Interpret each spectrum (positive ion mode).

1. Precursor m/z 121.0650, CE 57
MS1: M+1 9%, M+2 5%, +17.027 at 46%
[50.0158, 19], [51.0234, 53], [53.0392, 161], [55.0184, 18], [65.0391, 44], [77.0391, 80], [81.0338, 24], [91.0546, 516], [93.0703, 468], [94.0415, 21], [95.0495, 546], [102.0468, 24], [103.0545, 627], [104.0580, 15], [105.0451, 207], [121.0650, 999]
Ion formula C8H9O+; adduct and structure open. (p = 1.00). Retention 1.9 min.
Assigned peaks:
  51.0234: C4H3+ loss of C4H6O
  53.0392: C4H5+ loss of C4H4O
  65.0391: C5H5+ loss of C3H4O
  77.0391: C6H5+ loss of C2H4O
  91.0546: C7H7+ loss of CH2O
  93.0703: C7H9+ loss of CO
  95.0495: C6H7O+ loss of C2H2
  103.0545: C8H7+ loss of H2O
  121.0650: C8H9O+ precursor

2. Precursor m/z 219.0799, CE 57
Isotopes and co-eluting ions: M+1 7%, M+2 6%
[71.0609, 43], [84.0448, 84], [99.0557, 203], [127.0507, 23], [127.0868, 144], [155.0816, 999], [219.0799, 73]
Likely formula C8H14N2O3S ([M+H]+, ion C8H15N2O3S+). Class: Carboxylic acids and derivatives. (p = 0.99). Retention 1.7 min.
Chance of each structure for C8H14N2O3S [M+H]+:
  CC1NC(=O)C(CC[S+](C)[O-])NC1=O (in silico) 0.10
  none of these 0.90
Assigned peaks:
  71.0609: C3H7N2+
  84.0448: C4H6NO+
  99.0557: C4H7N2O+
  127.0868: C6H11N2O+ loss of C2H4O2S
  155.0816: C7H11N2O2+ loss of CH4OS
  219.0799: C8H15N2O3S+ precursor

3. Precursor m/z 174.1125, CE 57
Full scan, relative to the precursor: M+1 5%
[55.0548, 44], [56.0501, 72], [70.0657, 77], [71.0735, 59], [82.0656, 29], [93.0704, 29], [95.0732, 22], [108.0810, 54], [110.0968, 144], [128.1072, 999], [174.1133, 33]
Likely formula C8H15NO3 ([M+H]+, ion C8H16NO3+). Class: Carboxylic acids and derivatives. (p = 0.98). Retention 1.9 min.
Chance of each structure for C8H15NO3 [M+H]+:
  3-methyl-2-(2-oxopropylamino)butanoic acid, CC(=O)CNC(C(=O)O)C(C)C 0.44
  2,6,6-trimethylmorpholine-3-carboxylic acid, CC1OC(C)(C)CNC1C(=O)O 0.07
  CC(C=O)NC(C(=O)O)C(C)C 0.05
  none of these 0.44
Assigned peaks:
  55.0548: C4H7+
  56.0501: C3H6N+
  70.0657: C4H8N+
  108.0810: C7H10N+ loss of CH6O3
  110.0968: C7H12N+ loss of CH2O2 + H2O
  128.1072: C7H14NO+ loss of CH2O2
  174.1133: C8H16NO3+ precursor

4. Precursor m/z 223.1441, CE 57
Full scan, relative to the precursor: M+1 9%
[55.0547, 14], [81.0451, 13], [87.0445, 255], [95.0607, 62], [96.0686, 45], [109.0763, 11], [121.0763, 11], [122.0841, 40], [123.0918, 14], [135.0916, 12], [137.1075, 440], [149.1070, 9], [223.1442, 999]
Ion formula C12H19N2O2+; adduct and structure open. (p = 1.00). Retention 1.7 min.
Assigned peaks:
  87.0445: C4H7O2+
  95.0607: C5H7N2+
  137.1075: C8H13N2+ loss of C4H6O2
  223.1442: C12H19N2O2+ precursor

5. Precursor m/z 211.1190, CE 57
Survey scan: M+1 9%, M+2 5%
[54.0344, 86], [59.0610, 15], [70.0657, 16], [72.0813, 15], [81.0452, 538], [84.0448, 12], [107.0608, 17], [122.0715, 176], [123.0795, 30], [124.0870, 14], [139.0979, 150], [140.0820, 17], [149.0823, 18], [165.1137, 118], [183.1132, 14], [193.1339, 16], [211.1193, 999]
Likely formula C9H14N4O2 ([M+H]+, ion C9H15N4O2+). Class: Diazines. (p = 0.98). Retention 1.9 min.
Chance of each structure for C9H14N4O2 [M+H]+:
  Cc1ncc(CNC(=O)C(C)O)c(N)n1 (in silico) 0.19
  none of these 0.81
Assigned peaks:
  54.0344: C3H4N+
  81.0452: C4H5N2+
  122.0715: C6H8N3+ loss of C3H7NO2
  139.0979: C6H11N4+ loss of C3H4O2
  165.1137: C8H13N4+ loss of CH2O2
  211.1193: C9H15N4O2+ precursor

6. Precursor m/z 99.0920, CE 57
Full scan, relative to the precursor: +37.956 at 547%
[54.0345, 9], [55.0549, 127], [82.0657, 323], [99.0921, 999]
Ion formula C5H11N2+; adduct and structure open. Class: Organonitrogen compounds. (p = 1.00). Retention 1.7 min.
Chance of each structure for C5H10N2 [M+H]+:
  5-aminopentanenitrile, N#CCCCCN 0.44
  none of these 0.56
Assigned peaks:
  55.0549: C4H7+ loss of CH4N2
  82.0657: C5H8N+ loss of NH3
  99.0921: C5H11N2+ precursor

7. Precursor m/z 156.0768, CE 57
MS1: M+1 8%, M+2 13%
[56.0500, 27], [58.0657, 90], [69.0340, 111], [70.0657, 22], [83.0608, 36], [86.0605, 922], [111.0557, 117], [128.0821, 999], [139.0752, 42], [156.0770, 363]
Ion formula C6H10N3O2+; adduct and structure open. (p = 1.00). Retention 1.9 min.
Assigned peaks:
  58.0657: C3H8N+ loss of C3H2N2O2
  69.0340: C4H5O+ loss of C2H5N3O
  86.0605: C4H8NO+ loss of C2H2N2O
  111.0557: C5H7N2O+ loss of CH3NO
  128.0821: C5H10N3O+ loss of CO
  156.0770: C6H10N3O2+ precursor

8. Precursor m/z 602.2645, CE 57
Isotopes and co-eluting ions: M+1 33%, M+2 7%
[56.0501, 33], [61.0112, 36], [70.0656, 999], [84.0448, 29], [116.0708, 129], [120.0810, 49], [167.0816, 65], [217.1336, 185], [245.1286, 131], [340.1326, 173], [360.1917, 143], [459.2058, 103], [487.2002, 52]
Likely formula C29H39N5O7S ([M+H]+, ion C29H40N5O7S+). Class: Polypeptides. (p = 0.98). Retention 1.9 min.
Chance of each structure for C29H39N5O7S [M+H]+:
  CSCCC(NC(=O)C1CCC(=O)N1)C(=O)N1CCCC1C(=O)NC(Cc1ccccc1)C(=O)N1CCCC1C(=O)O (in silico) 0.21
  none of these 0.79
Assigned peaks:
  70.0656: C4H8N+
  116.0708: C5H10NO2+
  120.0810: C8H10N+
  167.0816: C8H11N2O2+
  217.1336: C13H17N2O+
  245.1286: C14H17N2O2+
  340.1326: C15H22N3O4S+
  360.1917: C11H30N5O6S+
  487.2002: C27H27N4O5+

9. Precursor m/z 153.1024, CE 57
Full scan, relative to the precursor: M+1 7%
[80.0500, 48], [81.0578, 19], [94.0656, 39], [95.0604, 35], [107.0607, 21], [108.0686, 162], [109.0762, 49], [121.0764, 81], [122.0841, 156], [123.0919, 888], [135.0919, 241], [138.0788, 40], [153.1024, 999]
Likely formula C8H12N2O ([M+H]+, ion C8H13N2O+). Class: Diazines. (p = 0.93). Retention 1.9 min.
Chance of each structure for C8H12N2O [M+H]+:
  2-(3,6-dimethylpyrazin-2-yl)ethanol, Cc1cnc(C)c(CCO)n1 0.14
  CCc1cncc(CCO)n1 (in silico) 0.04
  Cc1cnc(CCO)c(C)n1 (in silico) 0.03
  CCc1cnc(CCO)cn1 (in silico) 0.03
  none of these 0.76
Assigned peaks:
  80.0500: C5H6N+ loss of C3H7NO
  94.0656: C6H8N+ loss of C2H5NO
  108.0686: C6H8N2+•
  109.0762: C6H9N2+ loss of C2H4O
  121.0764: C7H9N2+ loss of CH4O
  122.0841: C7H10N2+•
  123.0919: C7H11N2+ loss of CH2O
  135.0919: C8H11N2+ loss of H2O
  153.1024: C8H13N2O+ precursor

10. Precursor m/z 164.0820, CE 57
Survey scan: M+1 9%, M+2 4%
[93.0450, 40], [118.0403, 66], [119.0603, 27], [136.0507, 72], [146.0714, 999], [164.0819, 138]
Likely formula C8H9N3O ([M+H]+, ion C8H10N3O+). (p = 0.99). Retention 1.7 min.
Assigned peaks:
  118.0403: C6H4N3+ loss of C2H6O
  136.0507: C6H6N3O+ loss of C2H4
  146.0714: C8H8N3+ loss of H2O
  164.0819: C8H10N3O+ precursor

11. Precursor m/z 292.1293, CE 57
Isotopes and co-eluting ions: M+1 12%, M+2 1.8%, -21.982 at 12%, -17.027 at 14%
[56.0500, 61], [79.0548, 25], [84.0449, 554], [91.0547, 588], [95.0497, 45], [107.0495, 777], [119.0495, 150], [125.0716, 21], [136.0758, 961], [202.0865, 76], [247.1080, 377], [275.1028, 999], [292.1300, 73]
Ion formula C14H18N3O4+; adduct and structure open. Class: Carboxylic acids and derivatives. (p = 1.00). Retention 1.9 min.
Chance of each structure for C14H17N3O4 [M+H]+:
  NC(=O)CCC1NC(=O)C(Cc2ccc(O)cc2)NC1=O (in silico) 0.12
  none of these 0.88
Assigned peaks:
  56.0500: C3H6N+
  84.0449: C4H6NO+
  91.0547: C7H7+
  95.0497: C6H7O+
  107.0495: C7H7O+
  119.0495: C8H7O+
  136.0758: C8H10NO+
  202.0865: C12H12NO2+ loss of C2H6N2O2
  247.1080: C13H15N2O3+ loss of CH3NO
  275.1028: C14H15N2O4+ loss of NH3
  292.1300: C14H18N3O4+ precursor

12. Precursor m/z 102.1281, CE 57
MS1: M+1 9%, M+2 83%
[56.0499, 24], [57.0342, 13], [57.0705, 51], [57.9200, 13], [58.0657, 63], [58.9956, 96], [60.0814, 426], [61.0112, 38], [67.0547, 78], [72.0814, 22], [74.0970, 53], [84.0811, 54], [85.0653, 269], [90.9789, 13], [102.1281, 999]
Ion formula C6H16N+; adduct and structure open. Class: Organonitrogen compounds. (p = 0.99). Retention 1.8 min.
Assigned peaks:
  57.0705: C4H9+ loss of C2H7N
  58.0657: C3H8N+ loss of C3H8
  60.0814: C3H10N+ loss of C3H6
  72.0814: C4H10N+ loss of C2H6
  74.0970: C4H12N+ loss of C2H4
  102.1281: C6H16N+ precursor

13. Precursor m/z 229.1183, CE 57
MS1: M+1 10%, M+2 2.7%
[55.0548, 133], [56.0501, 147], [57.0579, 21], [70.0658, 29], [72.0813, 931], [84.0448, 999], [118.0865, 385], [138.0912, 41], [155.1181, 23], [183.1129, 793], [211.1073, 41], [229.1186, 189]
Ion formula C10H17N2O4+; adduct and structure open. Class: Carboxylic acids and derivatives. (p = 1.00). Retention 1.9 min.
Assigned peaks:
  55.0548: C4H7+
  56.0501: C3H6N+
  72.0813: C4H10N+
  84.0448: C4H6NO+
  118.0865: C5H12NO2+
  138.0912: C8H12NO+ loss of C2H5NO3
  183.1129: C9H15N2O2+ loss of CH2O2
  229.1186: C10H17N2O4+ precursor

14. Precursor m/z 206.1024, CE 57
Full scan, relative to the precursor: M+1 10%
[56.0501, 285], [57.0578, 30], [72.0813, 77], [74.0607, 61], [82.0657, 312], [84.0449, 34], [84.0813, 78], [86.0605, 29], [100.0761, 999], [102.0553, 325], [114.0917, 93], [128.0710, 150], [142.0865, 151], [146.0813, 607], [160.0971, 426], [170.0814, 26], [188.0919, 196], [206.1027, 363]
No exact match. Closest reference: a known compound, CC(=O)OC(C)C(NC(C)C(O)O)C(=O)O ([M+H]+ 236.1129), shifted by -30.0106 (-CH2O). That gives C8H15NO5 ([M+H]+). The link is tentative. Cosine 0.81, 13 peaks. Retention 1.7 min.
Assigned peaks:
  56.0501: C3H6N+
  74.0607: C3H8NO+
  82.0657: C5H8N+
  84.0449: C4H6NO+
  84.0813: C5H10N+
  86.0605: C4H8NO+
  100.0761: C5H10NO+
  102.0553: C4H8NO2+
  128.0710: C6H10NO2+ loss of C2H6O3
  142.0865: C7H12NO2+ loss of CH2O2 + H2O
  146.0813: C6H12NO3+ loss of C2H4O2
  160.0971: C7H14NO3+ loss of CH2O2
  188.0919: C8H14NO4+ loss of H2O
  206.1027: C8H16NO5+ precursor

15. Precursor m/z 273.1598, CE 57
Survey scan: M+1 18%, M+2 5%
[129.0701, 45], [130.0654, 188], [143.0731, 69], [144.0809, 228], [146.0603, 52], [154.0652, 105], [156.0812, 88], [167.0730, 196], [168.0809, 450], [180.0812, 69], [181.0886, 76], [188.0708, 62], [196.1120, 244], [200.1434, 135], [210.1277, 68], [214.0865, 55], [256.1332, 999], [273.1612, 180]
Level 3: related to the [M+H]+ ion of Spiro[cyclohexane-1,1'-[1H]pyrido[3,4-b]indole], 2',3',4',9'-tetrahydro-, c1ccc2c3c([nH]c2c1)C1(CCCCC1)NCC3, with +O2 (+31.9898 Da). So [M+H]+ of C16H20N2O2. The formula is firmer than the structure. Retention 1.9 min.
Assigned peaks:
  129.0701: C10H9+
  130.0654: C9H8N+
  144.0809: C10H10N+
  154.0652: C11H8N+
  156.0812: C11H10N+
  167.0730: C12H9N+•
  168.0809: C12H10N+
  180.0812: C13H10N+ loss of C3H11NO2
  188.0708: C11H10NO2+ loss of C5H11N
  196.1120: C14H14N+ loss of C2H7NO2
  210.1277: C15H16N+ loss of CH5NO2
  214.0865: C13H12NO2+ loss of C3H9N
  256.1332: C16H18NO2+ loss of NH3
  273.1612: C16H21N2O2+ precursor

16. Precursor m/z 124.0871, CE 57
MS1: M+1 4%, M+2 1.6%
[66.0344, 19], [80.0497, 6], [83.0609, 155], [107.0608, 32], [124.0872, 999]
Ion formula C6H10N3+; adduct and structure open. (p = 0.99). Retention 1.9 min.
Assigned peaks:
  66.0344: C4H4N+ loss of C2H6N2
  83.0609: C4H7N2+ loss of C2H3N
  107.0608: C6H7N2+ loss of NH3
  124.0872: C6H10N3+ precursor

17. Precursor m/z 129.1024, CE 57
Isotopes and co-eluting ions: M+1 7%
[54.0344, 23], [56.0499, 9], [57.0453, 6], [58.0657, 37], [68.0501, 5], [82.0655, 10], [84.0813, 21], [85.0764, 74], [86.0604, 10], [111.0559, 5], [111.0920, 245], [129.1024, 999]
Likely formula C6H12N2O ([M+H]+, ion C6H13N2O+). (p = 0.86). Retention 1.7 min.
Chance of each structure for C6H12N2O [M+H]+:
  1-(1,4,5,6-tetrahydropyrimidin-2-yl)ethanol, CC(O)C1=NCCCN1 0.11
  none of these 0.89
Assigned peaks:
  54.0344: C3H4N+ loss of C3H9NO
  58.0657: C3H8N+ loss of C3H5NO
  84.0813: C5H10N+ loss of CH3NO
  85.0764: C4H9N2+ loss of C2H4O
  111.0920: C6H11N2+ loss of H2O
  129.1024: C6H13N2O+ precursor

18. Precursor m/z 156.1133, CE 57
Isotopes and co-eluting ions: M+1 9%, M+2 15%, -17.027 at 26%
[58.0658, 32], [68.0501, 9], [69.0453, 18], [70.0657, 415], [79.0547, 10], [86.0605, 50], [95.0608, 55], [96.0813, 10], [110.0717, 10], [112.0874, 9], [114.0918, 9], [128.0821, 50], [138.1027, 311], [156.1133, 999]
Likely formula C7H13N3O ([M+H]+, ion C7H14N3O+). (p = 0.84). Retention 1.9 min.
Assigned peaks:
  58.0658: C3H8N+ loss of C4H6N2O
  69.0453: C3H5N2+ loss of C4H9NO
  70.0657: C4H8N+ loss of C3H6N2O
  86.0605: C4H8NO+ loss of C3H6N2
  95.0608: C5H7N2+ loss of C2H7NO
  128.0821: C5H10N3O+ loss of C2H4
  138.1027: C7H12N3+ loss of H2O
  156.1133: C7H14N3O+ precursor

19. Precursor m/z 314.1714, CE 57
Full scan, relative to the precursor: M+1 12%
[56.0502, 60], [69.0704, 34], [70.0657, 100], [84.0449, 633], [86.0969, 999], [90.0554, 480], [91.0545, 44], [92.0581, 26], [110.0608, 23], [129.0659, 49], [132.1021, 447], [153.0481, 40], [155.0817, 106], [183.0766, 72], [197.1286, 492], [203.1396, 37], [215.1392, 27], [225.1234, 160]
Ion formula C14H24N3O5+; adduct and structure open. (p = 0.99). Retention 1.9 min.
Assigned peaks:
  56.0502: C3H6N+
  70.0657: C4H8N+
  84.0449: C4H6NO+
  86.0969: C5H12N+
  90.0554: C3H8NO2+
  91.0545: C7H7+
  129.0659: C5H9N2O2+
  132.1021: C6H14NO2+
  155.0817: C7H11N2O2+
  183.0766: C8H11N2O3+
  197.1286: C10H17N2O2+
  225.1234: C11H17N2O3+ loss of C3H7NO2

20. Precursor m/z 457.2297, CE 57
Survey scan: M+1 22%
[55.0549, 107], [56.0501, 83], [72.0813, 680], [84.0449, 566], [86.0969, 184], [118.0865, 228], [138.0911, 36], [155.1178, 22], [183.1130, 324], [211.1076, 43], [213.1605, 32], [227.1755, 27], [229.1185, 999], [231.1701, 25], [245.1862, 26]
Ion formula C20H33N4O8+; adduct and structure open. (p = 0.92). Retention 1.9 min.
Assigned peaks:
  55.0549: C4H7+
  56.0501: C3H6N+
  72.0813: C4H10N+
  84.0449: C4H6NO+
  86.0969: C5H12N+
  118.0865: C5H12NO2+
  183.1130: C9H15N2O2+
  211.1076: C10H15N2O3+
  229.1185: C10H17N2O4+

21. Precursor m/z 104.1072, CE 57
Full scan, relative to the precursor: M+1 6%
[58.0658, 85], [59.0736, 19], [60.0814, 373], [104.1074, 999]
C5H14NO, seen as [M]+; assigned to Choline, C[N+](C)(C)CCO. Class: Organonitrogen compounds. (p = 0.93). Retention 1.8 min.
Chance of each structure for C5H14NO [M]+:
  Choline, C[N+](C)(C)CCO 0.93
  none of these 0.07
Assigned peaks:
  58.0658: C3H8N+ dimethyliminium
  60.0814: C3H10N+ protonated trimethylamine
  104.1074: C5H14NO+ precursor

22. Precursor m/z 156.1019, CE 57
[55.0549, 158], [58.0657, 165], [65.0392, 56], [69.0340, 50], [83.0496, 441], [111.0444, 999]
Ion formula C8H14NO2+; adduct and structure open. Class: Organonitrogen compounds. (p = 0.99). Retention 1.8 min.
Assigned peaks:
  55.0549: C4H7+
  58.0657: C3H8N+ loss of C5H6O2
  65.0392: C5H5+ loss of C3H9NO2
  69.0340: C4H5O+ loss of C4H9NO
  83.0496: C5H7O+ loss of C3H7NO
  111.0444: C6H7O2+ loss of C2H7N

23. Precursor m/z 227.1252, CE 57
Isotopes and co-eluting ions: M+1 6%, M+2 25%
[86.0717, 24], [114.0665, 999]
Ion formula C8H15N6O2+; adduct and structure open. (p = 0.99). Retention 1.7 min.
Assigned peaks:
  114.0665: C4H8N3O+

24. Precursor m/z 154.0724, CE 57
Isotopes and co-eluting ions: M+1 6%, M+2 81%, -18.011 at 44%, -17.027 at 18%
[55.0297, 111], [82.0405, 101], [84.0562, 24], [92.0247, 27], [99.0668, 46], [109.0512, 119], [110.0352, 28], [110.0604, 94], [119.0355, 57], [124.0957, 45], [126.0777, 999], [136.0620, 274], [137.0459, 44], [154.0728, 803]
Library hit: Nc1ncnc(N)c1NC=O; C5H7N5O; [M+H]+. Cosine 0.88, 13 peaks. Retention 1.9 min.
Assigned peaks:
  55.0297: C2H3N2+ loss of C3H5N3O
  82.0405: C3H4N3+ loss of C2H4N2O
  84.0562: C3H6N3+ loss of C2H2N2O
  92.0247: C4H2N3+ loss of CH6N2O
  109.0512: C4H5N4+ loss of CH3NO
  110.0352: C4H4N3O+ loss of CH4N2
  119.0355: C5H3N4+ loss of H2O + NH3
  136.0620: C5H6N5+ loss of H2O
  137.0459: C5H5N4O+ loss of NH3
  154.0728: C5H8N5O+ precursor

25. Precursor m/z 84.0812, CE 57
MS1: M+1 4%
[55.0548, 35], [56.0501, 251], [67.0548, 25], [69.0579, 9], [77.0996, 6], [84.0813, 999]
Ion formula C5H10N+; adduct and structure open. (p = 1.00). Retention 1.8 min.
Chance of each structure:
  Prolinol, OCC1CCCN1 as [M+H-H2O]+ 0.14
  piperidin-3-ol, OC1CCCNC1 as [M+H-H2O]+ 0.10
  Tetrahydropyridine, C1=CNCCC1 as [M+H]+ 0.05
  none of these 0.71
Assigned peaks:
  55.0548: C4H7+ loss of CH3N
  56.0501: C3H6N+ loss of C2H4
  67.0548: C5H7+ loss of NH3
  84.0813: C5H10N+ precursor

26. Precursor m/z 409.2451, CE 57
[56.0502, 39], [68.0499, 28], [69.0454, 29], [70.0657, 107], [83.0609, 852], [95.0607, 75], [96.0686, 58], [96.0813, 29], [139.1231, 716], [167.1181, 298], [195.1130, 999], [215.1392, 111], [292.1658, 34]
Likely formula C20H32N4O5 ([M+H]+, ion C20H33N4O5+). Class: Carboxylic acids and derivatives. (p = 0.94). Retention 1.8 min.
Assigned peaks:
  70.0657: C4H8N+
  83.0609: C4H7N2+
  95.0607: C5H7N2+
  139.1231: C8H15N2+
  167.1181: C9H15N2O+
  195.1130: C10H15N2O2+
  215.1392: C10H19N2O3+

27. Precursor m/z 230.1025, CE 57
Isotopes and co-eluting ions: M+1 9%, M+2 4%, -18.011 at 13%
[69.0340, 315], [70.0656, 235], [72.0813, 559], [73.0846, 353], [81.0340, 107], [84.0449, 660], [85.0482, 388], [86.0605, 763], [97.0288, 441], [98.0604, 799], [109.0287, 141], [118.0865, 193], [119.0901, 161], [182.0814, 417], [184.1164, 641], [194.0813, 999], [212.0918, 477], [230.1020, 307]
Ion formula C10H16NO5+; adduct and structure open. (p = 1.00). Retention 1.9 min.
Chance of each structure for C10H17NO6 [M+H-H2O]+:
  1-[(2,3,4,5-tetrahydroxyoxan-2-yl)methyl]pyrrolidin-2-one, O=C1CCCN1CC1(O)OCC(O)C(O)C1O 0.21
  O=C1CCCN1CC1(O)OC(CO)C(O)C1O (in silico) 0.08
  none of these 0.71
Assigned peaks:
  69.0340: C4H5O+
  70.0656: C4H8N+
  72.0813: C4H10N+
  81.0340: C5H5O+
  84.0449: C4H6NO+
  86.0605: C4H8NO+
  97.0288: C5H5O2+
  98.0604: C5H8NO+
  109.0287: C6H5O2+
  118.0865: C5H12NO2+
  182.0814: C9H12NO3+ loss of CH4O2
  194.0813: C10H12NO3+ loss of 2 H2O
  212.0918: C10H14NO4+ loss of H2O
  230.1020: C10H16NO5+ precursor

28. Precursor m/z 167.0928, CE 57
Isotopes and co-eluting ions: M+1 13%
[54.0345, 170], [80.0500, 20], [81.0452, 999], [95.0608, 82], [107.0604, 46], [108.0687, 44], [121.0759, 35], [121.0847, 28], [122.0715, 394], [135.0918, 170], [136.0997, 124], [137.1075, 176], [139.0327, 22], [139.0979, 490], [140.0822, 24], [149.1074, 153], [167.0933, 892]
Ion formula C7H11N4O+; adduct and structure open. (p = 1.00). Retention 1.8 min.
Assigned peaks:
  54.0345: C3H4N+
  81.0452: C4H5N2+ loss of C3H6N2O
  95.0608: C5H7N2+ loss of C2H4N2O
  107.0604: C6H7N2+ loss of CH4N2O
  122.0715: C6H8N3+ loss of CH3NO
  139.0979: C6H11N4+ loss of CO
  167.0933: C7H11N4O+ precursor

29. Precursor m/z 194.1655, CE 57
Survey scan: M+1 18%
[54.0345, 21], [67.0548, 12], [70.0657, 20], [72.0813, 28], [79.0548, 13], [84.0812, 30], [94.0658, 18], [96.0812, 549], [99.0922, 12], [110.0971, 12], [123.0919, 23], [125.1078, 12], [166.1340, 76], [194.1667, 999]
Ion formula C11H20N3+; adduct and structure open. (p = 0.98). Retention 1.8 min.
Assigned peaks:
  72.0813: C4H10N+
  84.0812: C5H10N+
  96.0812: C6H10N+ loss of C5H10N2
  123.0919: C7H11N2+ loss of C4H9N
  166.1340: C9H16N3+ loss of C2H4
  194.1667: C11H20N3+ precursor

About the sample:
MS platform: Thermo Q Exactive HF hybrid Orbitrap
Preparation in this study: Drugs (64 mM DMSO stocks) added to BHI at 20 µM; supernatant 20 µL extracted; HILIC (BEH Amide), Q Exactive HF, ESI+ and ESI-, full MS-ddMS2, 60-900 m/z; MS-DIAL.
This injection: run type: medium control; medium: Brain Heart Infusion; treatment: Ranitidinehydrochloride; material: bacterial growth medium; dose: 20 µM
Dataset: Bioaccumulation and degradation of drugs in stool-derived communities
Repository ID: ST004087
